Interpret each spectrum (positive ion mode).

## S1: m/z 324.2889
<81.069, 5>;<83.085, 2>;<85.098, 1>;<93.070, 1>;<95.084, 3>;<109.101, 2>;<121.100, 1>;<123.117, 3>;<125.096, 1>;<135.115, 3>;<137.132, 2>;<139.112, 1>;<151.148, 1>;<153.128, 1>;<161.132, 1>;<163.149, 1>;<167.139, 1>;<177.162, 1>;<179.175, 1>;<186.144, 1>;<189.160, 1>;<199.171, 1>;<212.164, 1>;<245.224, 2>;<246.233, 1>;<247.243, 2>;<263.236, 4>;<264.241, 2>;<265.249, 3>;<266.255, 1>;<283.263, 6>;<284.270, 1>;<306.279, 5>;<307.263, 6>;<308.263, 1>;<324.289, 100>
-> The ion is C20H38NO2+. It comes off at 6.5 min.
Peak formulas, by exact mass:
  m/z 324.289 C20H38NO2+ precursor
  m/z 307.263 C20H35O2+ (loss of NH3)
  m/z 306.279 C20H36NO+ (loss of H2O)
  m/z 283.263 C18H35O2+ (loss of C2H3N)
  m/z 265.249 C18H33O+ (loss of C2H5NO)
  m/z 263.236 C18H31O+ (loss of C2H7NO)
  m/z 247.243 C18H31+ (loss of C2H7NO2)
  m/z 245.224 C18H29+ (loss of C2H9NO2)
  m/z 212.164 C12H22NO2+ (loss of C8H16)
  m/z 177.162 C13H21+ (loss of C7H17NO2)
  m/z 163.149 C12H19+ (loss of C8H19NO2)
  m/z 161.132 C12H17+ (loss of C8H21NO2)
  m/z 153.128 C10H17O+ (loss of C10H21NO)
  m/z 151.148 C11H19+ (loss of C9H19NO2)
  m/z 139.112 C9H15O+ (loss of C11H23NO)
  m/z 137.132 C10H17+ (loss of C10H21NO2)
  m/z 135.115 C10H15+ (loss of C10H23NO2)
  m/z 125.096 C8H13O+ (loss of C12H25NO)
  m/z 123.117 C9H15+
  m/z 121.100 C9H13+
  m/z 109.101 C8H13+
  m/z 95.084 C7H11+
  m/z 93.070 C7H9+
  m/z 83.085 C6H11+
  m/z 81.069 C6H9+

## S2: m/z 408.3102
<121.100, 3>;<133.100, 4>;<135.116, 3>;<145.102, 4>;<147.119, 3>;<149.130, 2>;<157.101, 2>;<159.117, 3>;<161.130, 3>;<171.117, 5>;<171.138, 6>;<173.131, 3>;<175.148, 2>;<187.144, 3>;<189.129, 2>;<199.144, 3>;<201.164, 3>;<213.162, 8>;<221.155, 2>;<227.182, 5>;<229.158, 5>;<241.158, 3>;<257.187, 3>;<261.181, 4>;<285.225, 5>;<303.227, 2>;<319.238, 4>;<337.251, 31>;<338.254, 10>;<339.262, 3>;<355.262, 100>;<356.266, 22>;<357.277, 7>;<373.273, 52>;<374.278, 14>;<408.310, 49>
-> The ion is C24H42NO4+. Likely class: Steroids and steroid derivatives. It comes off at 5.5 min.
Peak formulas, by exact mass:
  m/z 408.310 C24H42NO4+ precursor
  m/z 373.273 C24H37O3+ (loss of H2O + NH3)
  m/z 355.262 C24H35O2+ (loss of 2 H2O + NH3)
  m/z 337.251 C24H33O+ (loss of H9NO3)
  m/z 319.238 C24H31+ (loss of H11NO4)
  m/z 261.181 C17H25O2+ (loss of C7H17NO2)
  m/z 213.162 C16H21+ (loss of C8H21NO4)
  m/z 171.138 C10H19O2+
  m/z 171.117 C13H15+
  m/z 133.100 C10H13+

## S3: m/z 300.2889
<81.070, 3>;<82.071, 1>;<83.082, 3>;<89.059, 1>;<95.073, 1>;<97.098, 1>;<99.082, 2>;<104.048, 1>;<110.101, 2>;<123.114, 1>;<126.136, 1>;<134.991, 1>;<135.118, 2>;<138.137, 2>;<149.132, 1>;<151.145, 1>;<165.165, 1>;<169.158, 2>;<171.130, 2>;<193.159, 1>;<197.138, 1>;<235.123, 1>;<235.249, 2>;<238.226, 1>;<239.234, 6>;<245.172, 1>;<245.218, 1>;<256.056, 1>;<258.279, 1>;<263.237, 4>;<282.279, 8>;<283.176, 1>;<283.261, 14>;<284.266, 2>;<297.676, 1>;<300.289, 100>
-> The ion is C18H38NO2+. It comes off at 6.8 min.
Chance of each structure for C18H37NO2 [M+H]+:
  Palmitoylethanolamide, CCCCCCCCCCCCCCCC(=O)NCCO, p=0.07
  not listed, p=0.93
Peak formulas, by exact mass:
  m/z 300.289 C18H38NO2+ precursor
  m/z 283.261 C18H35O2+ (loss of NH3)
  m/z 282.279 C18H36NO+ (loss of H2O)
  m/z 258.279 C16H36NO+ (loss of C2H2O)
  m/z 239.234 C16H31O+ (loss of C2H7NO)
  m/z 169.158 C11H21O+ (loss of C7H17NO)
  m/z 149.132 C11H17+ (loss of C7H21NO2)
  m/z 123.114 C9H15+ (loss of C9H23NO2)
  m/z 99.082 C6H11O+
  m/z 81.070 C6H9+

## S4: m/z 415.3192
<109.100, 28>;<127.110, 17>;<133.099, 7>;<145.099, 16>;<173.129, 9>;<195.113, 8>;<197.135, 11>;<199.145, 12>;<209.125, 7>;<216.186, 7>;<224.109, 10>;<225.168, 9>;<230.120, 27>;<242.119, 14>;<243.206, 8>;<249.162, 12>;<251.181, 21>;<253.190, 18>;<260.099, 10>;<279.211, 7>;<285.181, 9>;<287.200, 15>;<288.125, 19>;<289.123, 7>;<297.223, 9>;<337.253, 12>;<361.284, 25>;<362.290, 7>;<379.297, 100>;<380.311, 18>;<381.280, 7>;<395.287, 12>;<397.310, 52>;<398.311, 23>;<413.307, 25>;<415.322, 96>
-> The ion is C27H43O3+. It comes off at 4.6 min.
Peak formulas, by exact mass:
  m/z 415.322 C27H43O3+ precursor
  m/z 397.310 C27H41O2+ (loss of H2O)
  m/z 381.280 C26H37O2+ (loss of CH6O)
  m/z 379.297 C27H39O+ (loss of 2 H2O)
  m/z 361.284 C27H37+ (loss of 3 H2O)
  m/z 337.253 C24H33O+ (loss of C3H10O2)
  m/z 287.200 C19H27O2+ (loss of C8H16O)
  m/z 285.181 C19H25O2+ (loss of C8H18O)
  m/z 199.145 C15H19+
  m/z 195.113 C15H15+
  m/z 145.099 C11H13+
  m/z 133.099 C10H13+
  m/z 127.110 C8H15O+
  m/z 109.100 C8H13+

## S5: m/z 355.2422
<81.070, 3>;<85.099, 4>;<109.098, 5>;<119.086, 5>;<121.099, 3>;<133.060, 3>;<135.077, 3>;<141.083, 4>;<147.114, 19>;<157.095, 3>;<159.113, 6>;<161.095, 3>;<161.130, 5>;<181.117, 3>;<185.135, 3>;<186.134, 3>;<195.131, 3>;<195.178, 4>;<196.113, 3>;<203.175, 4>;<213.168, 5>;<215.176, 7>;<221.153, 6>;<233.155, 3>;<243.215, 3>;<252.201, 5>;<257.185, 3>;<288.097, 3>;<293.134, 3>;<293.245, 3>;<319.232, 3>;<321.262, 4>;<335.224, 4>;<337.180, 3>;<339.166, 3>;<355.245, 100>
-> The ion is C18H36NaO5+. This ion alone may not settle the call. It comes off at 4.9 min.
Peak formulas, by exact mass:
  m/z 355.245 C18H36NaO5+ precursor
  m/z 293.245 C17H34NaO2+ (loss of CH2O3)
  m/z 215.176 C16H23+ (loss of C2H13NaO5)
  m/z 181.117 C9H18NaO2+ (loss of C9H18O3)
  m/z 161.095 C11H13O+ (loss of C7H23NaO4)
  m/z 135.077 C7H12NaO+
  m/z 119.086 C9H11+
  m/z 85.099 C6H13+
  m/z 81.070 C6H9+

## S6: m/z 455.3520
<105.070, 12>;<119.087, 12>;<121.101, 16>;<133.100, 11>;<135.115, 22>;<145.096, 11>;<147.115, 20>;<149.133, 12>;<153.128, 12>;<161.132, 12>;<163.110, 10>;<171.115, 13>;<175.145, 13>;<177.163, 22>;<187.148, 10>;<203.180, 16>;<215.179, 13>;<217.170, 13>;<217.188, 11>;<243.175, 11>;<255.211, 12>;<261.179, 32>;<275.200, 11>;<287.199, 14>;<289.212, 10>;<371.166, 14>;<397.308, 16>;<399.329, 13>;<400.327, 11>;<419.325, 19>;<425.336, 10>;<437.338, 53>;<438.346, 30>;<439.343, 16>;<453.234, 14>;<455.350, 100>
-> The ion is C30H47O3+. It comes off at 5.7 min.
Chance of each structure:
  Maslinic acid, CC1(C)CCC2(C(=O)O)CCC3(C)C(=CCC4C5(C)CC(O)C(O)C(C)(C)C5CCC43C)C2C1 as [M+H-H2O]+, p=0.48
  9(11)-Dehydroglycyrrhetic acid, CC1(C(=O)O)CCC2(C)CCC3(C)C(=CC=C4C5(C)CCC(O)C(C)(C)C5CCC43C)C2C1 as [M+H]+, p=0.04
  glycyrrhetaldehyde, CC1(C=O)CCC2(C)CCC3(C)C(=CC(=O)C4C5(C)CCC(O)C(C)(C)C5CCC43C)C2C1 as [M+H]+, p=0.04
  CC1C(=O)CCC2C1(C)CCC1C2(C)CCC2(C)C3CC4(C)CCC3(CCC12C)C(=O)OC4 as [M+H]+, p=0.03
  not listed, p=0.41
Peak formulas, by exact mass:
  m/z 455.350 C30H47O3+ precursor
  m/z 437.338 C30H45O2+ (loss of H2O)
  m/z 425.336 C29H45O2+ (loss of CH2O)
  m/z 419.325 C30H43O+ (loss of 2 H2O)
  m/z 397.308 C27H41O2+ (loss of C3H6O)
  m/z 289.212 C19H29O2+ (loss of C11H18O)
  m/z 287.199 C19H27O2+ (loss of C11H20O)
  m/z 275.200 C18H27O2+ (loss of C12H20O)
  m/z 255.211 C19H27+
  m/z 243.175 C17H23O+
  m/z 215.179 C16H23+
  m/z 203.180 C15H23+
  m/z 187.148 C14H19+
  m/z 177.163 C13H21+
  m/z 175.145 C13H19+
  m/z 171.115 C13H15+
  m/z 163.110 C11H15O+
  m/z 161.132 C12H17+
  m/z 153.128 C10H17O+
  m/z 149.133 C11H17+
  m/z 147.115 C11H15+
  m/z 135.115 C10H15+
  m/z 133.100 C10H13+
  m/z 121.101 C9H13+
  m/z 105.070 C8H9+

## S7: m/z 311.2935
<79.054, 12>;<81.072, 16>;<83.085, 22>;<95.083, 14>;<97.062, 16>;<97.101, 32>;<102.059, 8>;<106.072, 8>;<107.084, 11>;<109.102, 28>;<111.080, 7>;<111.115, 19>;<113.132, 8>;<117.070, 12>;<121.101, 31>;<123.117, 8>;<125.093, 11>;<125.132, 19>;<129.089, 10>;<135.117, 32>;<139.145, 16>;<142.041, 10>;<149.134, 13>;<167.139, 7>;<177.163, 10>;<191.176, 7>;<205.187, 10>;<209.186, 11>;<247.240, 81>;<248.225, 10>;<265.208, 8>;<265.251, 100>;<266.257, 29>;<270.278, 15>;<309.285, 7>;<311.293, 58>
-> Tentative: FA 18:1 ethyl ester (C20H38O2, [M+H]+). Double-bond position and branching are not determined. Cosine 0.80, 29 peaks. It comes off at 7.6 min.
Peak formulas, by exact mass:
  m/z 311.293 C20H39O2+ precursor
  m/z 265.251 C18H33O+ (loss of C2H6O)
  m/z 247.240 C18H31+ (loss of C2H8O2)
  m/z 139.145 C10H19+ (loss of C10H20O2)
  m/z 135.117 C10H15+ (loss of C10H24O2)
  m/z 129.089 C7H13O2+ (loss of C13H26)
  m/z 125.132 C9H17+ (loss of C11H22O2)
  m/z 123.117 C9H15+ (loss of C11H24O2)
  m/z 121.101 C9H13+ (loss of C11H26O2)
  m/z 111.115 C8H15+
  m/z 111.080 C7H11O+
  m/z 109.102 C8H13+
  m/z 107.084 C8H11+
  m/z 97.101 C7H13+
  m/z 97.062 C6H9O+
  m/z 83.085 C6H11+
  m/z 79.054 C6H7+

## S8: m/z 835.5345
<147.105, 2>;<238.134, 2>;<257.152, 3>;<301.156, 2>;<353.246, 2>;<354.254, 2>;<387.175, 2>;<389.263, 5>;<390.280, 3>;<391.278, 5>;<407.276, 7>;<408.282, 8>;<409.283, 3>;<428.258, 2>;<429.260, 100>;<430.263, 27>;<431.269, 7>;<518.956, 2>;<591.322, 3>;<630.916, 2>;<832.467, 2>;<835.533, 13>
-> The ion is C48H76NaO10+. Likely class: Steroids and steroid derivatives. It comes off at 4.1 min.

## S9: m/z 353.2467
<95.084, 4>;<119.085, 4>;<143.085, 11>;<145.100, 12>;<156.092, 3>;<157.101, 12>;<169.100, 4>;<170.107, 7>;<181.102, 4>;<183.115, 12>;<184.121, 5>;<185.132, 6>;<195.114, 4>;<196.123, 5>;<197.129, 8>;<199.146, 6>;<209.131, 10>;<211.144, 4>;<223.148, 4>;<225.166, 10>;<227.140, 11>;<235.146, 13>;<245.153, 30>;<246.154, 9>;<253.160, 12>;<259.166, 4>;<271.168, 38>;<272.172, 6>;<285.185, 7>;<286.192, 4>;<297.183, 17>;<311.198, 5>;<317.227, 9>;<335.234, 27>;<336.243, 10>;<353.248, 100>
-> The ion is C24H33O2+. Likely class: Steroids and steroid derivatives. May be an in-source fragment. It comes off at 4.5 min.
Peak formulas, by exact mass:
  m/z 353.248 C24H33O2+ precursor
  m/z 335.234 C24H31O+ (loss of H2O)
  m/z 317.227 C24H29+ (loss of 2 H2O)
  m/z 311.198 C21H27O2+ (loss of C3H6)
  m/z 297.183 C20H25O2+ (loss of C4H8)
  m/z 285.185 C19H25O2+ (loss of C5H8)
  m/z 271.168 C18H23O2+ (loss of C6H10)
  m/z 259.166 C17H23O2+ (loss of C7H10)
  m/z 245.153 C16H21O2+ (loss of C8H12)
  m/z 235.146 C18H19+ (loss of C6H14O2)
  m/z 227.140 C16H19O+ (loss of C8H14O)
  m/z 223.148 C17H19+ (loss of C7H14O2)
  m/z 209.131 C16H17+ (loss of C8H16O2)
  m/z 199.146 C15H19+ (loss of C9H14O2)
  m/z 195.114 C15H15+ (loss of C9H18O2)
  m/z 185.132 C14H17+ (loss of C10H16O2)
  m/z 183.115 C14H15+ (loss of C10H18O2)
  m/z 181.102 C14H13+ (loss of C10H20O2)
  m/z 169.100 C13H13+ (loss of C11H20O2)
  m/z 157.101 C12H13+ (loss of C12H20O2)
  m/z 145.100 C11H13+
  m/z 143.085 C11H11+
  m/z 119.085 C9H11+
  m/z 95.084 C7H11+

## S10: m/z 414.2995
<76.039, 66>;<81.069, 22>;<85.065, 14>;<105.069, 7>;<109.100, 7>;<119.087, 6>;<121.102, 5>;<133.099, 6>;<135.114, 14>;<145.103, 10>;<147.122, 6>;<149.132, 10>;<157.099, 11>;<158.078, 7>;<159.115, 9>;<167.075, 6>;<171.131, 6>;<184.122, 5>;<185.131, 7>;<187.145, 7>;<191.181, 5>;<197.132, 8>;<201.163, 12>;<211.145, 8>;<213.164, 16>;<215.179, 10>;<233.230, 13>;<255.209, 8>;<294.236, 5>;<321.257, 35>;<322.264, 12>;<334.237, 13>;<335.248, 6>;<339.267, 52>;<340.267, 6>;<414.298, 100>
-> The ion is C26H40NO3+. It comes off at 6.9 min.
Chance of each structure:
  CC(CCC(=O)NCC(=O)O)C1CCC2C3CC=C4CC(O)CCC4(C)C3CCC12C as [M+H-H2O]+, p=0.17
  Glycohyodeoxycholic acid, CC(CCC(=O)NCC(=O)O)C1CCC2C3CC(O)C4CC(O)CCC4(C)C3CCC12C as [M+H-2H2O]+, p=0.09
  Glycoursodeoxycholic acid, CC(CCC(=O)NCC(=O)O)C1CCC2C3C(O)CC4CC(O)CCC4(C)C3CCC12C as [M+H-2H2O]+, p=0.06
  glycodeoxycholic acid, CC(CCC(=O)NCC(=O)O)C1CCC2C3CCC4CC(O)CCC4(C)C3CC(O)C12C as [M+H-2H2O]+, p=0.04
  not listed, p=0.64
Peak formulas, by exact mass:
  m/z 414.298 C26H40NO3+ precursor
  m/z 339.267 C24H35O+ (loss of C2H5NO2)
  m/z 334.237 C20H32NO3+ (loss of C6H8)
  m/z 321.257 C24H33+ (loss of C2H7NO3)
  m/z 255.209 C19H27+ (loss of C7H13NO3)
  m/z 215.179 C16H23+ (loss of C10H17NO3)
  m/z 213.164 C16H21+
  m/z 211.145 C16H19+
  m/z 201.163 C15H21+
  m/z 197.132 C15H17+
  m/z 187.145 C14H19+
  m/z 185.131 C14H17+
  m/z 159.115 C12H15+
  m/z 157.099 C12H13+
  m/z 149.132 C11H17+
  m/z 133.099 C10H13+
  m/z 121.102 C9H13+
  m/z 109.100 C8H13+
  m/z 105.069 C8H9+
  m/z 85.065 C5H9O+
  m/z 81.069 C6H9+
  m/z 76.039 C2H6NO2+

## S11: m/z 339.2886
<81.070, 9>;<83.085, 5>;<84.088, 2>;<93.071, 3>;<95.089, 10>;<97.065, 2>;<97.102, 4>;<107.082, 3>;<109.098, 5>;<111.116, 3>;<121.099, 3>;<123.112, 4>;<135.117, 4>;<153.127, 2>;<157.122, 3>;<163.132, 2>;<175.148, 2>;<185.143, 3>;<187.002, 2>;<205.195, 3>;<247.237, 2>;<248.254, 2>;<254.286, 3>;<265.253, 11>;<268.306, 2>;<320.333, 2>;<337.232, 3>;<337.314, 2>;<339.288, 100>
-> The ion is C21H39O3+. It comes off at 7.3 min.
Peak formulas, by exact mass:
  m/z 339.288 C21H39O3+ precursor
  m/z 265.253 C18H33O+ (loss of C3H6O2)
  m/z 205.195 C15H25+ (loss of C6H14O3)
  m/z 175.148 C13H19+ (loss of C8H20O3)
  m/z 163.132 C8H19O3+ (loss of C13H20)
  m/z 157.122 C9H17O2+ (loss of C12H22O)
  m/z 153.127 C10H17O+ (loss of C11H22O2)
  m/z 135.117 C10H15+
  m/z 121.099 C9H13+
  m/z 111.116 C8H15+
  m/z 97.102 C7H13+
  m/z 97.065 C6H9O+
  m/z 93.071 C7H9+
  m/z 83.085 C6H11+
  m/z 81.070 C6H9+

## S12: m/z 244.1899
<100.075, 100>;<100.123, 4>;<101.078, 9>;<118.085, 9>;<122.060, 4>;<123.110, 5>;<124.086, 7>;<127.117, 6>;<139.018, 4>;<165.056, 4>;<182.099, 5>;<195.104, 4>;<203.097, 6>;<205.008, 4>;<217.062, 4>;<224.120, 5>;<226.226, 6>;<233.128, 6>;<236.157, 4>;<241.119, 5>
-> Likely formula C13H25NO3 ([M+H]+, ion C13H26NO3+). It comes off at 4.3 min.
Chance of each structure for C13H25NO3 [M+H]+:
  5-(octanoylamino)pentanoic acid, CCCCCCCC(=O)NCCCCC(=O)O (in silico), p=0.18
  not listed, p=0.82
Peak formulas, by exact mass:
  m/z 122.060 C7H8NO+ (loss of C6H18O2)
  m/z 118.085 C5H12NO2+ (loss of C8H14O)
  m/z 100.075 C5H10NO+ (loss of C8H16O2)

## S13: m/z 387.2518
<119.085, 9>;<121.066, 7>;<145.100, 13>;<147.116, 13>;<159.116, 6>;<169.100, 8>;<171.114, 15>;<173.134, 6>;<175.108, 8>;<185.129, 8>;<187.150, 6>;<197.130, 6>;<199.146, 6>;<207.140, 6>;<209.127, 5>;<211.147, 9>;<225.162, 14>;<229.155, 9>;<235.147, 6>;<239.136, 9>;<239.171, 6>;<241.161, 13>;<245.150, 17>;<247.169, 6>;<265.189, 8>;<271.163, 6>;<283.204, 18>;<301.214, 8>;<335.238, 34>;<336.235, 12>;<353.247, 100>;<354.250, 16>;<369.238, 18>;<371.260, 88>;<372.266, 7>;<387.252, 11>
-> Level 3: related to the [M+H-2H2O]+ ion of 3alpha,6beta,7beta,12alpha-Tetrahydroxy-5beta-cholan-24-oic Acid, CC(CCC(=O)O)C1CCC2C3C(O)C(O)C4CC(O)CCC4(C)C3CC(O)C12C, with -H2 (-2.0157 Da). That gives C24H35O4+. The scaffold is a hypothesis. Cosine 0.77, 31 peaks. It comes off at 4.2 min.
Peak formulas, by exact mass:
  m/z 387.252 C24H35O4+ precursor
  m/z 369.238 C24H33O3+ (loss of H2O)
  m/z 247.169 C16H23O2+ (loss of C8H12O2)
  m/z 245.150 C16H21O2+ (loss of C8H14O2)
  m/z 229.155 C16H21O+ (loss of C8H14O3)
  m/z 225.162 C17H21+ (loss of C7H14O4)
  m/z 211.147 C16H19+ (loss of C8H16O4)
  m/z 199.146 C15H19+ (loss of C9H16O4)
  m/z 197.130 C15H17+ (loss of C9H18O4)
  m/z 185.129 C14H17+
  m/z 171.114 C13H15+
  m/z 169.100 C13H13+
  m/z 159.116 C12H15+
  m/z 147.116 C11H15+
  m/z 145.100 C11H13+
  m/z 119.085 C9H11+

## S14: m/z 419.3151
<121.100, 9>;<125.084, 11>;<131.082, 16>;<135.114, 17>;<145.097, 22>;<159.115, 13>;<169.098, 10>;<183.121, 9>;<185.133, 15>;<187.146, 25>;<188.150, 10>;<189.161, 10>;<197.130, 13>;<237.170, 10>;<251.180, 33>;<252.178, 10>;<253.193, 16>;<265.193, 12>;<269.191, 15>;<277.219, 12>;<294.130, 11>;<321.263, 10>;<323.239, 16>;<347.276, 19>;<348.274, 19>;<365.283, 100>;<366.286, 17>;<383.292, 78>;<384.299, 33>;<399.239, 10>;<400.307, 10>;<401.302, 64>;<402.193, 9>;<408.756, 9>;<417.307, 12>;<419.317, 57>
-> The ion is C26H43O4+. It comes off at 4.4 min.
Peak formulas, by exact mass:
  m/z 419.317 C26H43O4+ precursor
  m/z 401.302 C26H41O3+ (loss of H2O)
  m/z 383.292 C26H39O2+ (loss of 2 H2O)
  m/z 365.283 C26H37O+ (loss of 3 H2O)
  m/z 323.239 C23H31O+ (loss of C3H12O3)
  m/z 197.130 C15H17+
  m/z 189.161 C14H21+
  m/z 187.146 C14H19+
  m/z 185.133 C14H17+
  m/z 159.115 C12H15+
  m/z 135.114 C10H15+
  m/z 121.100 C9H13+

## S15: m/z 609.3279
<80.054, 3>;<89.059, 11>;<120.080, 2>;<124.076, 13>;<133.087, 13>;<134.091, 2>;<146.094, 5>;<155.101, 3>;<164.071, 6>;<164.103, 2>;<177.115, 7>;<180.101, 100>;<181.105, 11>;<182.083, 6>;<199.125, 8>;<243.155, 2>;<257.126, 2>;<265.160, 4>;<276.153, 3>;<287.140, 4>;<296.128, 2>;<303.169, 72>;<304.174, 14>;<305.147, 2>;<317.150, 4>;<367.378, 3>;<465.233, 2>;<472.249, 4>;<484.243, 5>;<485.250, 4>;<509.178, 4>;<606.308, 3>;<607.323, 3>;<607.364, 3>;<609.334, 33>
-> Likely formula C33H44N4O7 ([M+H]+, ion C33H45N4O7+). Likely class: Tetrapyrroles and derivatives. It comes off at 4.1 min.
Chance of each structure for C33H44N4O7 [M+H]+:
  CCC1=C(C)C(Cc2[nH]c(Cc3[nH]c(CC4NC(=O)C(C)=C4CCO)c(C)c3CCC(=O)O)c(CCC(=O)O)c2C)NC1=O, p=0.12
  CCC1C(=O)NC(Cc2[nH]c(Cc3[nH]c(C=C4NC(=O)C(C)C4CC)c(C)c3CCC(=O)O)c(CCC(=O)O)c2C)C1=CO, p=0.03
  not listed, p=0.85
Peak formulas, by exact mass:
  m/z 180.101 C10H14NO2+
  m/z 164.071 C9H10NO2+
  m/z 146.094 C10H12N+
  m/z 124.076 C7H10NO+

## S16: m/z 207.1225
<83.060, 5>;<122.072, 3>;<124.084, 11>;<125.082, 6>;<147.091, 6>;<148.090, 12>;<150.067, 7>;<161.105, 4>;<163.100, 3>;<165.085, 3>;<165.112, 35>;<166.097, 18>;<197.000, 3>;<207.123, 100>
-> The ion is C10H15N4O+. It comes off at 9.3 min.
Peak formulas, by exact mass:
  m/z 207.123 C10H15N4O+ precursor
  m/z 166.097 C8H12N3O+ (loss of C2H3N)
  m/z 165.112 C8H13N4+ (loss of C2H2O)
  m/z 150.067 C7H8N3O+ (loss of C3H7N)
  m/z 147.091 C9H11N2+ (loss of CH4N2O)
  m/z 125.082 C5H9N4+ (loss of C5H6O)
  m/z 83.060 C4H7N2+ (loss of C6H8N2O)

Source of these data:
Sample origin: Homo sapiens
Mass spectrometer: maXis
Study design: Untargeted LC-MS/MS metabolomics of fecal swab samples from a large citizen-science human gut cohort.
Clinical group: unhealthy (not otherwise specified)
Material: feces
Extract: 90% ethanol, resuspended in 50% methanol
Title: AmericanGut3K dataset
Keywords: Fecal
MassIVE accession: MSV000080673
